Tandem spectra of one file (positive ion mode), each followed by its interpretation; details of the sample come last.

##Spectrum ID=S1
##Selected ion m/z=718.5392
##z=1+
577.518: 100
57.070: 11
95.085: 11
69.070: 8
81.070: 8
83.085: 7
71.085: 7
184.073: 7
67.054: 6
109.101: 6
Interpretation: The ion is C39H77NO8P+. Class: Glycerophospholipids. Confidence 1.00. RT 8.8 min. CE 32.
Peak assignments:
  57.070 C4H9+
  67.054 C5H7+
  69.070 C5H9+
  71.085 C5H11+
  81.070 C6H9+
  83.085 C6H11+
  95.085 C7H11+
  109.101 C8H13+
  184.073 C5H15NO4P+
  577.518 C37H69O4+

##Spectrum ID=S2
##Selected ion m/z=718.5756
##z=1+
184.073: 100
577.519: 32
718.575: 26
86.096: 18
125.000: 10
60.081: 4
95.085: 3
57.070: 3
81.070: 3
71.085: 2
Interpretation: Level 3: PC O-32:1 | C40H80NO7P | [M+H]+. RT 8.8 min. CE 32.
Peak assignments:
  86.096 C5H12N+
  125.000 C2H6O4P+
  184.073 C5H15NO4P+
  577.519 C37H69O4+
  718.575 C40H81NO7P+ (precursor)

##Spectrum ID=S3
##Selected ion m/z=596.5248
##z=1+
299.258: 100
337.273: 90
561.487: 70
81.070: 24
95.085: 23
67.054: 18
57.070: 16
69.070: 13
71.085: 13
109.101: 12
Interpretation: Head-group and chain ions give diacylglycerol: DG 15:0_18:2, C36H66O5, [M+NH4]+. RT 8.8 min. CE 32.
Peak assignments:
  57.070 C4H9+
  67.054 C5H7+
  69.070 C5H9+
  71.085 C5H11+
  81.070 C6H9+
  95.085 C7H11+
  109.101 C8H13+
  299.258 C18H35O3+
  337.273 C21H37O3+
  561.487 C36H65O4+ (loss of H2O + NH3)

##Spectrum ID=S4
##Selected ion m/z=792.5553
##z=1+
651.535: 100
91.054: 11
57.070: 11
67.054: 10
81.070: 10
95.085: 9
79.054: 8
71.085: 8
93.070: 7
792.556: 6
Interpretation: PE 40:6, C45H78NO8P, [M+H]+; phosphatidylethanolamine by its class-specific fragments. RT 8.7 min. CE 32.
Peak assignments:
  57.070 C4H9+
  67.054 C5H7+
  71.085 C5H11+
  79.054 C6H7+
  81.070 C6H9+
  91.054 C7H7+
  93.070 C7H9+
  95.085 C7H11+
  651.535 C43H71O4+
  792.556 C45H79NO8P+ (precursor)

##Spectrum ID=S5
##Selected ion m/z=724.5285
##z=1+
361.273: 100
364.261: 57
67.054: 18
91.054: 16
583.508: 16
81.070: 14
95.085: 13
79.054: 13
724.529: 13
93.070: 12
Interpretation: [M+H]+ of PE O-36:5, C41H74NO7P. Confidence 0.98. RT 8.7 min. CE 32.
Peak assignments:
  67.054 C5H7+
  79.054 C6H7+
  81.070 C6H9+
  91.054 C7H7+
  93.070 C7H9+
  95.085 C7H11+
  361.273 C23H37O3+
  583.508 C39H67O3+
  724.529 C41H75NO7P+ (precursor)

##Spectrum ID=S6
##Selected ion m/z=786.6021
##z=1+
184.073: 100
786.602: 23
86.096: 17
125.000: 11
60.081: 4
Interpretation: PC 36:2, C44H84NO8P, [M+H]+; phosphatidylcholine by its class-specific fragments. RT 8.8 min. CE 32.
Peak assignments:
  86.096 C5H12N+
  125.000 C2H6O4P+
  184.073 C5H15NO4P+
  786.602 C44H85NO8P+ (precursor)

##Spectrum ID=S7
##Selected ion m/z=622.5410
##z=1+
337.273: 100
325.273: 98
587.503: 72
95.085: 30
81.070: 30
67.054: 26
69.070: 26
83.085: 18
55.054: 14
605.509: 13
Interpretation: [M+NH4]+ of DG 17:1_18:2, C38H68O5 (rule-based lipid annotation). Double-bond positions are not determined. RT 8.8 min. CE 32.
Peak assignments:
  55.054 C4H7+
  67.054 C5H7+
  69.070 C5H9+
  81.070 C6H9+
  83.085 C6H11+
  95.085 C7H11+
  325.273 C20H37O3+
  337.273 C21H37O3+
  587.503 C38H67O4+ (loss of H2O + NH3)
  605.509 C38H69O5+ (loss of NH3)

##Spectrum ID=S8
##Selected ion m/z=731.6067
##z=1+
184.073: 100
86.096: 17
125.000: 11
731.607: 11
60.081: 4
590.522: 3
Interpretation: sphingomyelin; SM 36:1;O2; C41H83N2O6P; [M+H]+. Only the total of carbons and double bonds is known. RT 8.8 min. CE 32.
Peak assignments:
  86.096 C5H12N+
  125.000 C2H6O4P+
  184.073 C5H15NO4P+
  731.607 C41H84N2O6P+ (precursor)

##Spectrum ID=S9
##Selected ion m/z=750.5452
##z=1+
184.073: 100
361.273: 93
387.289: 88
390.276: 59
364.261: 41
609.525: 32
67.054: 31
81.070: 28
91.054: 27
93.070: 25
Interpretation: The ion is C43H77NO7P+. Class: Glycerophospholipids. Confidence 1.00. RT 8.7 min. CE 32.
Peak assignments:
  67.054 C5H7+
  81.070 C6H9+
  91.054 C7H7+
  93.070 C7H9+
  184.073 C5H15NO4P+
  361.273 C23H37O3+
  387.289 C25H39O3+
  609.525 C41H69O3+

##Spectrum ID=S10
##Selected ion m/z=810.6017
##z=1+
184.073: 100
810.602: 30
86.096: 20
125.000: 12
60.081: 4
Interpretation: [M+H]+ of PC 38:4, C46H84NO8P (rule-based lipid annotation). RT 8.7 min. CE 32.
Peak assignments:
  60.081 C3H10N+
  86.096 C5H12N+
  125.000 C2H6O4P+
  184.073 C5H15NO4P+
  810.602 C46H85NO8P+ (precursor)

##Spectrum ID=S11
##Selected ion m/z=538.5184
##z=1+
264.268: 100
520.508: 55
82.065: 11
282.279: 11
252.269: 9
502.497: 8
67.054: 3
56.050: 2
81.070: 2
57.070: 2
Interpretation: Fragments are those of a ceramide. Mass fits Cer 18:1;O2/16:0, C34H67NO3, as [M+H]+. RT 8.8 min. CE 32.
Peak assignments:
  82.065 C5H8N+
  252.269 C17H34N+
  264.268 C18H34N+
  282.279 C18H36NO+
  502.497 C34H64NO+ (loss of 2 H2O)
  520.508 C34H66NO2+ (loss of H2O)

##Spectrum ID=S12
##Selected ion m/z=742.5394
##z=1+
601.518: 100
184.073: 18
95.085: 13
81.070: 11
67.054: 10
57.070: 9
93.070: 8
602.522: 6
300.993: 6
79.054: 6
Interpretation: The ion is C41H77NO8P+. Confidence 1.00. RT 8.7 min. CE 32.
Peak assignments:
  57.070 C4H9+
  67.054 C5H7+
  79.054 C6H7+
  81.070 C6H9+
  93.070 C7H9+
  95.085 C7H11+
  184.073 C5H15NO4P+
  601.518 C39H69O4+

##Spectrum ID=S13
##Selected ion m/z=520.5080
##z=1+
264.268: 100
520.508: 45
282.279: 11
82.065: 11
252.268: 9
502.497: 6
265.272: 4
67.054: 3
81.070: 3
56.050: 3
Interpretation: The ion is C34H66NO2+. Class: Sphingolipids. Confidence 1.00. RT 8.8 min. CE 32.
Peak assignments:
  82.065 C5H8N+
  252.268 C17H34N+
  264.268 C18H34N+
  282.279 C18H36NO+
  502.497 C34H64NO+ (loss of H2O)
  520.508 C34H66NO2+ (precursor)

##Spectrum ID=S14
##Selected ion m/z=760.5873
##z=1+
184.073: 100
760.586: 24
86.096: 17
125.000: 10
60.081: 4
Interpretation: Lipid: PC 34:1 (C42H82NO8P, [M+H]+). RT 8.7 min. CE 32.
Peak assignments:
  86.096 C5H12N+
  125.000 C2H6O4P+
  184.073 C5H15NO4P+
  760.586 C42H83NO8P+ (precursor)

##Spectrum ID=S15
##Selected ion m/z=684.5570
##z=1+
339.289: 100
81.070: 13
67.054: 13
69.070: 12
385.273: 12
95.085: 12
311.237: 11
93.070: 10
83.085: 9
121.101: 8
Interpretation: Level 3: DG 18:1_22:6 | C43H70O5 | [M+NH4]+. RT 8.8 min. CE 32.
Peak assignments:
  67.054 C5H7+
  69.070 C5H9+
  81.070 C6H9+
  83.085 C6H11+
  93.070 C7H9+
  95.085 C7H11+
  311.237 C22H31O+
  339.289 C21H39O3+
  385.273 C25H37O3+

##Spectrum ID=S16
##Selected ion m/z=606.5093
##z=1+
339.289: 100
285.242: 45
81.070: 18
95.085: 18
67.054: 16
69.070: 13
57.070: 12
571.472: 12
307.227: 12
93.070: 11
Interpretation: diacylglycerol; DG 34:4; C37H64O5; [M+NH4]+. RT 8.6 min. CE 32.
Peak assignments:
  57.070 C4H9+
  67.054 C5H7+
  69.070 C5H9+
  81.070 C6H9+
  93.070 C7H9+
  95.085 C7H11+
  285.242 C17H33O3+
  307.227 C19H31O3+
  339.289 C21H39O3+
  571.472 C37H63O4+ (loss of H2O + NH3)

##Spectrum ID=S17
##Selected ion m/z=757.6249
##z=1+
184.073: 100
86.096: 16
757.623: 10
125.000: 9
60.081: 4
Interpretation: Level 3: SM 38:2;O2 | C43H85N2O6P | [M+H]+. RT 8.8 min. CE 32.
Peak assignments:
  86.096 C5H12N+
  125.000 C2H6O4P+
  184.073 C5H15NO4P+
  757.623 C43H86N2O6P+ (precursor)

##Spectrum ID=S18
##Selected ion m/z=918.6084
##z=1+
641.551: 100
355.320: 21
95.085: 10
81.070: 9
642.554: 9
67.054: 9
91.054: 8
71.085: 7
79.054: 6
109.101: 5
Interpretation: phosphatidylinositol; PI 39:4; C48H85O13P; [M+NH4]+. RT 8.7 min. CE 32.
Peak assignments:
  67.054 C5H7+
  71.085 C5H11+
  79.054 C6H7+
  81.070 C6H9+
  91.054 C7H7+
  95.085 C7H11+
  109.101 C8H13+
  355.320 C22H43O3+
  641.551 C42H73O4+

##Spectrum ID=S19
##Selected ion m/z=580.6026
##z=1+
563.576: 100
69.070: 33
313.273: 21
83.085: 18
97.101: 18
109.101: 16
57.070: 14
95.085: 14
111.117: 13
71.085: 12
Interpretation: C38H78NO2+; most likely C38H74O2 as [M+NH4]+. No structure assigned. Confidence 0.82. RT 8.6 min. CE 32.
Chance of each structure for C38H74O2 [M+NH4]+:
  2,6,10,14,17,21,25,29-octamethyltriacont-15-yne-14,17-diol, CC(C)CCCC(C)CCCC(C)CCCC(C)(O)C#CC(C)(O)CCCC(C)CCCC(C)CCCC(C)C: 0.09
  CCCCCCCCCCC1OC1CCCCC(C)CCCCCCCCCCCC1OC1CCCCC(C)C: 0.03
  something else: 0.88
Peak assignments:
  57.070 C4H9+
  69.070 C5H9+
  71.085 C5H11+
  83.085 C6H11+
  95.085 C7H11+
  97.101 C7H13+
  109.101 C8H13+
  111.117 C8H15+
  563.576 C38H75O2+ (loss of NH3)

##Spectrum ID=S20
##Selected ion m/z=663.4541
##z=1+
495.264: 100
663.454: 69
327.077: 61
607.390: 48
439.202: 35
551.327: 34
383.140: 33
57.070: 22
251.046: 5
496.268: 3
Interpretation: The ion is C42H64O4P+. Class: Organic phosphoric acids and derivatives. Confidence 1.00. RT 8.7 min. CE 32.
Peak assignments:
  57.070 C4H9+
  251.046 C12H12O4P+
  327.077 C18H16O4P+
  383.140 C22H24O4P+
  439.202 C26H32O4P+
  495.264 C30H40O4P+
  551.327 C34H48O4P+
  607.390 C38H56O4P+ (loss of C4H8)
  663.454 C42H64O4P+ (precursor)

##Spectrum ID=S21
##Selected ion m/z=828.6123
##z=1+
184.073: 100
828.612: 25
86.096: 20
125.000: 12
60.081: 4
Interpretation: The ion is C46H87NO9P+. This ion alone may not settle the call. Confidence 0.96. RT 8.6 min. CE 32.
Peak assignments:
  60.081 C3H10N+
  86.096 C5H12N+
  125.000 C2H6O4P+
  184.073 C5H15NO4P+
  828.612 C46H87NO9P+ (precursor)

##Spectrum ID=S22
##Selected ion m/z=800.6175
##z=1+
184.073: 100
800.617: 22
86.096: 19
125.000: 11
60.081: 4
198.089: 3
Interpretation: The ion is C45H87NO8P+. Class: Glycerophospholipids. Confidence 1.00. RT 8.8 min. CE 32.
Peak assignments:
  60.081 C3H10N+
  86.096 C5H12N+
  125.000 C2H6O4P+
  184.073 C5H15NO4P+
  800.617 C45H87NO8P+ (precursor)

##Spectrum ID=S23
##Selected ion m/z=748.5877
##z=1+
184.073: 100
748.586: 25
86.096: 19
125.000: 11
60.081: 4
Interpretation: PC 33:0, C41H82NO8P, [M+H]+; phosphatidylcholine by its class-specific fragments. RT 8.8 min. CE 32.
Peak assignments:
  60.081 C3H10N+
  86.096 C5H12N+
  125.000 C2H6O4P+
  184.073 C5H15NO4P+
  748.586 C41H83NO8P+ (precursor)

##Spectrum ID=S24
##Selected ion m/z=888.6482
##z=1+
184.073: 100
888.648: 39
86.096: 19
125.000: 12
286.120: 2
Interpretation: Level 3: PC 44:7 | C52H90NO8P | [M+H]+. RT 8.8 min. CE 32.
Peak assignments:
  86.096 C5H12N+
  125.000 C2H6O4P+
  184.073 C5H15NO4P+
  888.648 C52H91NO8P+ (precursor)

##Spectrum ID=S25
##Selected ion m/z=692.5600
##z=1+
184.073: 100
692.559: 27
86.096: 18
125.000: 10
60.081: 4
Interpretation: Level 3: PC O-30:0 | C38H78NO7P | [M+H]+. Sum composition; the individual chains are not resolved. RT 8.6 min. CE 32.
Peak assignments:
  86.096 C5H12N+
  125.000 C2H6O4P+
  184.073 C5H15NO4P+
  692.559 C38H79NO7P+ (precursor)

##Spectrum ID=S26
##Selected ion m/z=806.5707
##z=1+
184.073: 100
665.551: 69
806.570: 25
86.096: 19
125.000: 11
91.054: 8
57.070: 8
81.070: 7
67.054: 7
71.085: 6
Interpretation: The ion is C46H81NO8P+. Class: Glycerophospholipids. Confidence 0.99. RT 8.8 min. CE 32.
Peak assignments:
  57.070 C4H9+
  67.054 C5H7+
  71.085 C5H11+
  81.070 C6H9+
  86.096 C5H12N+
  91.054 C7H7+
  125.000 C2H6O4P+
  184.073 C5H15NO4P+
  665.551 C44H73O4+
  806.570 C46H81NO8P+ (precursor)

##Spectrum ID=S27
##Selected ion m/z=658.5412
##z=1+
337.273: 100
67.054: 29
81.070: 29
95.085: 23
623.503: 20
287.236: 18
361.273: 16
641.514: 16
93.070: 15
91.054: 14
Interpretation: DG 18:2_20:4, C41H68O5, [M+NH4]+; diacylglycerol by its class-specific fragments. Chain lengths come from the fragments; sn-positions and double-bond positions are open. RT 8.6 min. CE 32.
Peak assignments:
  67.054 C5H7+
  81.070 C6H9+
  91.054 C7H7+
  93.070 C7H9+
  95.085 C7H11+
  287.236 C20H31O+
  337.273 C21H37O3+
  361.273 C23H37O3+
  623.503 C41H67O4+ (loss of H2O + NH3)
  641.514 C41H69O5+ (loss of NH3)

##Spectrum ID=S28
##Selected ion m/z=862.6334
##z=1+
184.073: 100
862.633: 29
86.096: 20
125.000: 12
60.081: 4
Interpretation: Level 3: PC 42:6 | C50H88NO8P | [M+H]+. RT 8.9 min. CE 32.
Peak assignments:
  86.096 C5H12N+
  125.000 C2H6O4P+
  184.073 C5H15NO4P+
  862.633 C50H89NO8P+ (precursor)

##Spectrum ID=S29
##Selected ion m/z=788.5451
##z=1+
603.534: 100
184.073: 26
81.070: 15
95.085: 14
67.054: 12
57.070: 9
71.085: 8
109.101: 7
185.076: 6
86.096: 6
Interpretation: [M+H]+ of PS 36:2, C42H78NO10P (rule-based lipid annotation). RT 8.6 min. CE 32.
Peak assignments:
  57.070 C4H9+
  67.054 C5H7+
  71.085 C5H11+
  81.070 C6H9+
  95.085 C7H11+
  109.101 C8H13+
  603.534 C39H71O4+

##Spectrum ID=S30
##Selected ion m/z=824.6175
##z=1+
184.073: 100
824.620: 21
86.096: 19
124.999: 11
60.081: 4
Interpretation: The ion is C47H87NO8P+. Class: Glycerophospholipids. Confidence 0.99. RT 8.7 min. CE 32.
Peak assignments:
  86.096 C5H12N+
  124.999 C2H6O4P+
  184.073 C5H15NO4P+
  824.620 C47H87NO8P+ (precursor)

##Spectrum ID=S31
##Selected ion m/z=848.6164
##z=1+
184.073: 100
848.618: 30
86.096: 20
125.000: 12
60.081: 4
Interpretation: The ion is C49H87NO8P+. Class: Glycerophospholipids. Confidence 0.99. RT 8.6 min. CE 32.
Peak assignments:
  60.081 C3H10N+
  86.096 C5H12N+
  125.000 C2H6O4P+
  184.073 C5H15NO4P+
  848.618 C49H87NO8P+ (precursor)

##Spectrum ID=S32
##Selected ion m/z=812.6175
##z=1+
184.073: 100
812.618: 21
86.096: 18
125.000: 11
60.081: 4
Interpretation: [M+H]+ of PC 38:3, C46H86NO8P (rule-based lipid annotation). RT 8.9 min. CE 32.
Peak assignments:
  60.081 C3H10N+
  86.096 C5H12N+
  125.000 C2H6O4P+
  184.073 C5H15NO4P+
  812.618 C46H87NO8P+ (precursor)

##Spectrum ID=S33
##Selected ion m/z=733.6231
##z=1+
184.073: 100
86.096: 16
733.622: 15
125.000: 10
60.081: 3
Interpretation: Level 3: SM 36:0;O2 | C41H85N2O6P | [M+H]+. RT 8.9 min. CE 32.
Peak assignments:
  86.096 C5H12N+
  125.000 C2H6O4P+
  184.073 C5H15NO4P+
  733.622 C41H86N2O6P+ (precursor)

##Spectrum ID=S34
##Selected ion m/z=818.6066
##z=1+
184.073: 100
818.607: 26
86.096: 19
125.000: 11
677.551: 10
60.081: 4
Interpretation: Lipid: PC O-40:7 (C48H84NO7P, [M+H]+). RT 8.7 min. CE 32.
Peak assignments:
  86.096 C5H12N+
  125.000 C2H6O4P+
  184.073 C5H15NO4P+
  818.607 C48H85NO7P+ (precursor)

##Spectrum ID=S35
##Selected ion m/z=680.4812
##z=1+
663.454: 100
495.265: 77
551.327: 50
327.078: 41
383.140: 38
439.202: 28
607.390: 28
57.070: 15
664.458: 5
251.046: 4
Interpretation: [M+NH4]+ of C42H63O4P: Tris(2,4-di-tert-butylphenyl)phosphate, CC(C)(C)c1ccc(OP(=O)(Oc2ccc(C(C)(C)C)cc2C(C)(C)C)Oc2ccc(C(C)(C)C)cc2C(C)(C)C)c(C(C)(C)C)c1, or an isomer much like it. Class: Organic phosphoric acids and derivatives. Confidence 0.92. RT 8.7 min. CE 32.
Chance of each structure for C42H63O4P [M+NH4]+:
  Tris(2,4-di-tert-butylphenyl)phosphate, CC(C)(C)c1ccc(OP(=O)(Oc2ccc(C(C)(C)C)cc2C(C)(C)C)Oc2ccc(C(C)(C)C)cc2C(C)(C)C)c(C(C)(C)C)c1: 0.42
  something else: 0.58
Peak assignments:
  57.070 C4H9+
  327.078 C18H16O4P+
  383.140 C22H24O4P+
  439.202 C26H32O4P+
  495.265 C30H40O4P+
  551.327 C34H48O4P+
  607.390 C38H56O4P+ (loss of C4H11N)
  663.454 C42H64O4P+ (loss of NH3)

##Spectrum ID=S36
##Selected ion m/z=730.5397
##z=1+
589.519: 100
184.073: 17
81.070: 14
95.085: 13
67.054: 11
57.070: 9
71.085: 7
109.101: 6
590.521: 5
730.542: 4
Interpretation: The ion is C40H77NO8P+. Class: Glycerophospholipids. Confidence 1.00. RT 8.7 min. CE 32.
Peak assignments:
  57.070 C4H9+
  67.054 C5H7+
  71.085 C5H11+
  81.070 C6H9+
  95.085 C7H11+
  109.101 C8H13+
  184.073 C5H15NO4P+
  589.519 C38H69O4+
  730.542 C40H77NO8P+ (precursor)

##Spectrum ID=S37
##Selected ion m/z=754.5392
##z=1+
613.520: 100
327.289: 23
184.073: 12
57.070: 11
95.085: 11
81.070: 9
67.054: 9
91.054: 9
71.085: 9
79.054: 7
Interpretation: The ion is C42H77NO8P+. Class: Glycerophospholipids. Confidence 1.00. RT 8.7 min. CE 32.
Peak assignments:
  57.070 C4H9+
  67.054 C5H7+
  71.085 C5H11+
  79.054 C6H7+
  81.070 C6H9+
  91.054 C7H7+
  95.085 C7H11+
  184.073 C5H15NO4P+
  327.289 C20H39O3+
  613.520 C40H69O4+

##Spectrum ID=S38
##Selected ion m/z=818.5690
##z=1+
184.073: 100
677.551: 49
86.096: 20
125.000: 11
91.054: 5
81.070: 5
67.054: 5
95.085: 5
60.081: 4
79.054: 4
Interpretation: The ion is C47H81NO8P+. Class: Glycerophospholipids. Confidence 0.96. RT 8.7 min. CE 32.
Peak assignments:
  60.081 C3H10N+
  67.054 C5H7+
  81.070 C6H9+
  86.096 C5H12N+
  91.054 C7H7+
  95.085 C7H11+
  125.000 C2H6O4P+
  184.073 C5H15NO4P+
  677.551 C45H73O4+

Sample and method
Organism or sample type: Mus musculus
Instrument: Thermo Q Exactive HF hybrid Orbitrap
Medium: standard chow diet
Material: liver
Data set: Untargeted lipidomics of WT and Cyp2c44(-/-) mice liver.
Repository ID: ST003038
